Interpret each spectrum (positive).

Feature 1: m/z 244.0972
79.0549:14[C6H7+] 84.0444:100[C4H6NO+] 84.0811:9 86.0964:78 96.0446:19[C5H6NO+] 103.0539:56[C8H7+] 107.0482:29[C7H7O+] 120.0789:7 129.0645:13 130.0686:11 131.0482:10[C9H7O+] 132.1031:5 171.0885:4 184.0786:5 197.0956:5 197.1360:5 198.1098:7 199.1053:7
Interpretation: Ion formula probably C14H14NO3+. This ion alone may not settle the call. Retention 2.5 min.

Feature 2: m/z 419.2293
84.0804:19[C5H10N+] 86.0964:15[C5H12N+] 116.0709:7[C5H10NO2+] 120.0791:12 127.0866:100[C6H11N2O+] 129.1034:11 143.1182:7[C7H15N2O+] 155.0806:50[C7H11N2O2+] 157.1029:9 169.1378:8 187.1089:6 188.0680:6 217.1339:5[C13H17N2O+] 253.0963:5 263.1400:73[C14H19N2O3+] 264.1420:15 320.1602:18[C16H22N3O4+ loss of C5H9NO] 419.2260:7[C21H31N4O5+ precursor]
Interpretation: C21H31N4O5+; most likely C21H30N4O5 as [M+H]+. No structure assigned. Class: Polypeptides. Retention 2.6 min.
Possible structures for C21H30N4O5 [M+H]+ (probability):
- CC(C)C(N)C(=O)NCC(=O)N1CCCC1C(=O)NC(Cc1ccccc1)C(=O)O (in silico) (22%)
- other (78%)

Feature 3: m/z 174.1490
85.9431:6 86.0962:100[C5H12N+ loss of C4H8O2] 90.9041:10 117.0317:6 120.9965:13 129.0716:9 132.0023:6 133.0195:5 137.9839:6 145.0746:9 153.8530:6 155.0520:8 155.9995:10 158.9728:11
Interpretation: C9H20NO2+; most likely C9H19NO2 as [M+H]+. No structure assigned. Retention 2.6 min.

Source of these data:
Source: Bifidobacterium breve
Mass spectrometer: maXis
This injection: time: 72 h anaerobic incubation; material: bacterial culture; method: polar C18 reverse phase, positive ESI, maXis Q-ToF; strain: Bifidobacterium breve JCP7499; medium: fecal culture medium with bile salts; extract: methanol
Dataset: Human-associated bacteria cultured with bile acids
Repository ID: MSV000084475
